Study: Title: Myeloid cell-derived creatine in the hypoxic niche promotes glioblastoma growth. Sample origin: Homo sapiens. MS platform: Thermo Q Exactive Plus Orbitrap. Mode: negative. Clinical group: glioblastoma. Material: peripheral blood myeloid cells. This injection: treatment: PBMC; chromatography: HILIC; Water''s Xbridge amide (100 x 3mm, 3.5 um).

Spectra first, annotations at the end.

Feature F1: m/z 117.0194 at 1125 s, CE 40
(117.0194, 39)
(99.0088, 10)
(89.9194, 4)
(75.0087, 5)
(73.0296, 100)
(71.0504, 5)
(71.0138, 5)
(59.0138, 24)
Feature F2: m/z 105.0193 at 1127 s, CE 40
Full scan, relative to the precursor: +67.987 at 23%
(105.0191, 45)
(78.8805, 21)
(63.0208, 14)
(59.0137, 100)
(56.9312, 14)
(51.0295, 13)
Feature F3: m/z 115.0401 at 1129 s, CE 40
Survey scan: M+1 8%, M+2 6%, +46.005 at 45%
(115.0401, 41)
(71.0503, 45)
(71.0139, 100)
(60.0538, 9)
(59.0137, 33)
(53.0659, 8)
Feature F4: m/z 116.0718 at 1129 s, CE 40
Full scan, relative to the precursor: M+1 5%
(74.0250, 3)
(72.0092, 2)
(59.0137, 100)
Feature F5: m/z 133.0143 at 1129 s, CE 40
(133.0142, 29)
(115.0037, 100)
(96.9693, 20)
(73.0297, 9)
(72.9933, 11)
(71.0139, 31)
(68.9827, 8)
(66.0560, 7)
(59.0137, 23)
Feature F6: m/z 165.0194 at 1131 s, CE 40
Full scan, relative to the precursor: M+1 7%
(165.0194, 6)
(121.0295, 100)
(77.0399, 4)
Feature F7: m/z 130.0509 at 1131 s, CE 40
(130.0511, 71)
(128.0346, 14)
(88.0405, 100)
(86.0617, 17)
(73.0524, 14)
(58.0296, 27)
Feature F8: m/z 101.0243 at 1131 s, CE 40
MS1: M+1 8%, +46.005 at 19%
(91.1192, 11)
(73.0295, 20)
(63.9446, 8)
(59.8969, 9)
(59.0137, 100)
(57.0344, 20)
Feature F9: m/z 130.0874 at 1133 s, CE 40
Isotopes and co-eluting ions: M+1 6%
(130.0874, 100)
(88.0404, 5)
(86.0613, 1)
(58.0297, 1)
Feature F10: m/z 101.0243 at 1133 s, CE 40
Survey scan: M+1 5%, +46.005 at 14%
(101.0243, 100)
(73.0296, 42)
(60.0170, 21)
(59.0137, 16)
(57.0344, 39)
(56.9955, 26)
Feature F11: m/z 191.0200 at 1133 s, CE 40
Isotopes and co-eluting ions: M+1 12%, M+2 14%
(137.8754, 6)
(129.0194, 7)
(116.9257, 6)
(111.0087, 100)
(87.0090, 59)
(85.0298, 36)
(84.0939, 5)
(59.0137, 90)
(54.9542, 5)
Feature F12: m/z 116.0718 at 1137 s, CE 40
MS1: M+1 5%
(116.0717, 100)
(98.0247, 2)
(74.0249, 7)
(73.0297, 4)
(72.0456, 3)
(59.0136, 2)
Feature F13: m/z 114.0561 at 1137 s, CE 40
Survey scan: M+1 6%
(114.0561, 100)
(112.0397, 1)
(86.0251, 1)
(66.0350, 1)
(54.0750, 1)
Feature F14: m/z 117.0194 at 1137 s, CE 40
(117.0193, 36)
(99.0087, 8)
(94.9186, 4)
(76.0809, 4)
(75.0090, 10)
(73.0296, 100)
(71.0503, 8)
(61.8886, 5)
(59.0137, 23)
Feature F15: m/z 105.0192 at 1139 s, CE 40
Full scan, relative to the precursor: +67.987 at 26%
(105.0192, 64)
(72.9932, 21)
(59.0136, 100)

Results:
F1 (117.0194): Composition C4H5O4-; not identified further.
Fragment ions: 59.0138: C2H3O2- loss of C2H2O2 | 71.0138: C3H3O2- loss of CH2O2 | 73.0296: C3H5O2- loss of CO2 | 75.0087: C2H3O3- loss of C2H2O | 99.0088: C4H3O3- loss of H2O | 117.0194: C4H5O4- (precursor)
F2 (105.0193): Composition C3H5O4-; not identified further.
Fragment ions: 59.0137: C2H3O2- loss of CH2O2 | 105.0191: C3H5O4- (precursor)
F3 (115.0401): C5H7O3-; most likely C5H8O3 as [M-H]-. No structure assigned.
Fragment ions: 59.0137: C2H3O2- loss of C3H4O | 71.0139: C3H3O2- loss of C2H4O | 71.0503: C4H7O- loss of CO2 | 115.0401: C5H7O3- (precursor)
Structure candidates for C5H8O3 [M-H]-, most likely first: 5-oxopentanoate, O=CCCCC(=O)O 15% | 4-methyloxetane-2-carboxylic acid, CC1CC(C(=O)O)O1 12% | 4-(1-hydroxyethyl)oxetan-2-one, CC(O)C1CC(=O)O1 5% | something else 68%
F4 (116.0718): Composition C5H10NO2-; not identified further.
Fragment ions: 59.0137: C2H3O2- loss of C3H7N
F5 (133.0143): Composition C4H5O5-; not identified further.
Fragment ions: 59.0137: C2H3O2- loss of C2H2O3 | 71.0139: C3H3O2- loss of CH2O3 | 72.9933: C2HO3- loss of C2H4O2 | 115.0037: C4H3O4- loss of H2O | 133.0142: C4H5O5- (precursor)
F6 (165.0194): C8H5O4-; most likely C8H6O4 as [M-H]-. No structure assigned.
Fragment ions: 121.0295: C7H5O2- loss of CO2 | 165.0194: C8H5O4- (precursor)
Structure candidates for C8H6O4 [M-H]-, most likely first: Terephthalic acid, O=C(O)c1ccc(C(=O)O)cc1 48% | something else 52%
F7 (130.0509): Composition C5H8NO3-; not identified further. Likely class: Carboxylic acids and derivatives.
Fragment ions: 58.0296: C2H4NO- loss of C3H4O2 | 86.0617: C4H8NO- loss of CO2 | 88.0405: C3H6NO2- loss of C2H2O | 130.0511: C5H8NO3- (precursor)
F8 (101.0243): C4H5O3-; most likely C4H6O3 as [M-H]-. No structure assigned.
Fragment ions: 57.0344: C3H5O- loss of CO2 | 59.0137: C2H3O2- loss of C2H2O | 73.0295: C3H5O2- loss of CO
Structure candidates for C4H6O3 [M-H]-, most likely first: Acetic anhydride, CC(=O)OC(C)=O 20% | 3,4-dihydroxybut-3-en-2-one, CC(=O)C(O)=CO 17% | Methyl pyruvate, COC(=O)C(C)=O 4% | something else 59%
F9 (130.0874): Composition C6H12NO2-; not identified further. Likely class: Carboxylic acids and derivatives.
Fragment ions: 58.0297: C2H4NO- loss of C4H8O | 86.0613: C4H8NO- loss of C2H4O | 88.0404: C3H6NO2- loss of C3H6 | 130.0874: C6H12NO2- (precursor)
F10 (101.0243): C4H5O3-; most likely C4H6O3 as [M-H]-. No structure assigned.
Fragment ions: 57.0344: C3H5O- loss of CO2 | 59.0137: C2H3O2- loss of C2H2O | 73.0296: C3H5O2- loss of CO | 101.0243: C4H5O3- (precursor)
F11 (191.0200): Formula C6H8O7, ion [M-H]-. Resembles Citric acid (OC(=O)CC(O)(CC(=O)O)C(=O)O) but not peak for peak; possibly an isomer. (Organic acids and derivatives / Carboxylic acids and derivatives).
Fragment ions: 59.0137: C2H3O2- | 85.0298: C4H5O2- | 87.0090: C3H3O3- | 111.0087: C5H3O3- loss of CH4O4 | 129.0194: C5H5O4- loss of CH2O3
F12 (116.0718): Composition C5H10NO2-; not identified further. Likely class: Carboxylic acids and derivatives.
Fragment ions: 59.0136: C2H3O2- loss of C3H7N | 72.0456: C3H6NO- loss of C2H4O | 73.0297: C3H5O2- loss of C2H5N | 74.0249: C2H4NO2- loss of C3H6 | 116.0717: C5H10NO2- (precursor)
F13 (114.0561): C5H8NO2-; most likely C5H9NO2 as [M-H]-. No structure assigned.
Fragment ions: 66.0350: C4H4N- loss of CH4O2 | 86.0251: C3H4NO2- loss of C2H4 | 114.0561: C5H8NO2- (precursor)
Structure candidates for C5H9NO2 [M-H]-, most likely first: Proline, O=C(O)C1CCCN1 37% | something else 63%
F14 (117.0194): Composition C4H5O4-; not identified further.
Fragment ions: 59.0137: C2H3O2- loss of C2H2O2 | 73.0296: C3H5O2- loss of CO2 | 75.0090: C2H3O3- loss of C2H2O | 99.0087: C4H3O3- loss of H2O | 117.0193: C4H5O4- (precursor)
F15 (105.0192): Composition C3H5O4-; not identified further. Likely class: Organooxygen compounds.
Fragment ions: 59.0136: C2H3O2- loss of CH2O2 | 72.9932: C2HO3- loss of CH4O | 105.0192: C3H5O4- (precursor)
